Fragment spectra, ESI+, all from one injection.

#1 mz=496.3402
above 30% of base peak: 104.107 [C5H14NO+],184.074 [C5H15NO4P+]
10-30%: 86.096 [C5H12N+]
below 10%: 57.070,60.081 [C3H10N+],87.044,105.110,125.000 [C2H6O4P+],185.077,313.273,478.329,479.335,496.340 [C24H51NO7P+ (precursor)]
Annotation: Lipid: LPC 16:0 (C24H50NO7P, [M+H]+). Observed at 5.1 min.

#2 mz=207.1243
above 30% of base peak: 84.960,115.964,124.087 [C6H10N3+ (loss of C4H5NO)],148.089,149.062,150.066 [C7H8N3O+ (loss of C3H7N)],165.114 [C8H13N4+ (loss of C2H2O)],166.098 [C8H12N3O+ (loss of C2H3N)],207.124 [C10H15N4O+ (precursor)]
10-30%: 59.061 [C2H7N2+],83.061 [C4H7N2+],107.062 [C6H7N2+],117.961,133.976,149.072 [C8H9N2O+ (loss of C2H6N2)]
below 10%: 84.956,102.972,125.072 [C6H9N2O+ (loss of C4H6N2)],135.971,143.999,148.077 [C9H10NO+ (loss of CH5N3)],190.100
Annotation: The ion is C10H15N4O+. Estimated probability 0.94. Observed at 5.1 min.

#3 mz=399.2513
above 30% of base peak: 57.070 [C4H9+ (*CCCC)],83.086 [C6H11+],101.096 [C6H13O+ (*CCOCCCC)],199.073 [C6H16O5P+],299.161 [C12H28O6P+ (*OP(=O)(OCCOCCCC)OCCOCCCC)]
10-30%: 55.055 [C4H7+],71.086 [C5H11+],98.984 [H4O4P+],143.010 [C2H8O5P+]
below 10%: 58.074,59.050 [C3H7O+],85.102 [C6H13+],89.060 [C4H9O2+],101.061 [C5H9O2+],111.045,125.001 [C2H6O4P+],129.055 [C6H9O3+],147.067,165.092,200.080,271.157,300.169
Annotation: Best structure, with high confidence: Tri(butoxyethyl)phosphate, CCCCOCCOP(=O)(OCCOCCCC)OCCOCCCC (C18H39O7P, [M+H]+). Estimated probability 0.95. Observed at 5.3 min.
Chance of each structure for C18H39O7P [M+H]+: Tri(butoxyethyl)phosphate, CCCCOCCOP(=O)(OCCOCCCC)OCCOCCCC: 95%; other: 5%

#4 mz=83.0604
above 30% of base peak: 56.050 [C3H6N+ (loss of HCN)],83.060 [C4H7N2+ (precursor)]
below 10%: 57.053
Annotation: Ion C4H7N2+, likely [M+H]+ of C4H6N2; structure open. Estimated probability 0.95. Observed at 5.4 min.
Chance of each structure for C4H6N2 [M+H]+: Fomepizole, Cc1cn[nH]c1: 39%; 4-methylimidazole, Cc1cnc[nH]1: 9%; other: 52%

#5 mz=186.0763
above 30% of base peak: 84.045 [C4H6NO+],88.022,119.975,126.055 [C6H8NO2+ (loss of C2H4O2)]
10-30%: 116.952,118.968,144.068
below 10%: 55.935,83.086 [C6H11+],85.029 [C4H5O2+],98.061 [C5H8NO+ (loss of C3H4O3)],114.056 [C5H8NO2+ (loss of C3H4O2)],117.961,117.981,127.060,134.963,135.972,163.967,163.990,168.068,181.953,186.077 [C8H12NO4+ (precursor)]
Annotation: The ion is C8H12NO4+. Estimated probability 1.00. Observed at 5.2 min.

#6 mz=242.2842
above 30% of base peak: 57.070 [C4H9+],71.086 [C5H11+],85.102 [C6H13+],162.010,242.284 [C16H36N+ (precursor)]
10-30%: 84.960,159.971
below 10%: 55.989,61.090,69.071 [C5H9+],86.097 [C5H12N+],114.882,143.999
Annotation: The ion is C16H36N+. Estimated probability 1.00. Observed at 4.5 min.

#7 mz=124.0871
above 30% of base peak: 124.087 [C6H10N3+ (precursor)]
below 10%: 56.050 [C3H6N+ (loss of C3H4N2)],80.050 [C5H6N+ (loss of CH4N2)],81.045 [C4H5N2+ (loss of C2H5N)],83.060 [C4H7N2+ (loss of C2H3N)],84.044,84.056 [C3H6N3+ (loss of C3H4)],84.960,96.045,97.076 [C5H9N2+ (loss of HCN)],107.060 [C6H7N2+ (loss of NH3)]
Annotation: The ion is C6H10N3+. Estimated probability 1.00. Observed at 5.3 min.

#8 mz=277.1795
above 30% of base peak: 57.070 [C4H9+],147.044 [C9H7O2+],165.055 [C9H9O3+],221.117 [C13H17O3+ (loss of C4H8)]
10-30%: 149.025,166.058,203.108 [C13H15O2+ (loss of C4H10O)]
below 10%: 81.070,90.977,93.071,107.087,148.049,219.060,222.124,232.182,235.171,241.234,259.172,277.183 [C17H25O3+ (precursor)]
Annotation: The ion is C17H25O3+. Estimated probability 1.00. Observed at 5.1 min.

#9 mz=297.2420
above 30% of base peak: 57.070 [C4H9+],67.055 [C5H7+],69.070 [C5H9+],81.070 [C6H9+],85.102 [C6H13+],93.071 [C7H9+],95.085 [C7H11+],109.102 [C8H13+],113.096 [C7H13O+],121.103,127.113,135.119,232.932,250.942,279.231 [C18H31O2+ (loss of H2O)]
10-30%: 83.086 [C6H11+],97.102 [C7H13+],123.118 [C9H15+],133.103,139.113 [C9H15O+],261.225,280.240
Annotation: The ion is C18H33O3+. Estimated probability 1.00. Observed at 4.5 min.

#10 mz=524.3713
above 30% of base peak: 104.107 [C5H14NO+],184.074 [C5H15NO4P+]
10-30%: 86.096 [C5H12N+]
below 10%: 60.081 [C3H10N+],105.111,125.000 [C2H6O4P+],184.051,185.077,258.113,341.312,506.358 [C26H53NO6P+ (loss of H2O)],524.371 [C26H55NO7P+ (precursor)]
Annotation: Lipid: LPC 18:0 (C26H54NO7P, [M+H]+). Observed at 5.2 min.

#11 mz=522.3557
above 30% of base peak: 104.107 [C5H14NO+],184.074 [C5H15NO4P+]
10-30%: 86.096 [C5H12N+]
below 10%: 60.081 [C3H10N+],105.111,125.000 [C2H6O4P+],185.078,504.354,506.368,522.356 [C26H53NO7P+ (precursor)]
Annotation: Level 3: LPC 18:1 | C26H52NO7P | [M+H]+. Observed at 5.2 min.

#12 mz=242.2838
above 30% of base peak: 57.070 [C4H9+],71.086 [C5H11+],242.284 [C16H36N+ (precursor)]
10-30%: 85.101 [C6H13+]
below 10%: 58.074,69.071,72.090,86.097,86.105,95.087,97.102,105.034,109.102,115.980,131.976,159.971,177.981
Annotation: The ion is C16H36N+. Estimated probability 1.00. Observed at 5.0 min.

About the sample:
Acquired on: Q-Exactive
Study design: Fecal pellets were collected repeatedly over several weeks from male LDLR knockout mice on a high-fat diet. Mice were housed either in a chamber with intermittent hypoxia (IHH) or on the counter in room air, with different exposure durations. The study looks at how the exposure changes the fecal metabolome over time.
Run details: run type: blank
Title: Mouse Fecal Metabolites
Keywords: Mouse, Fecal, Feces
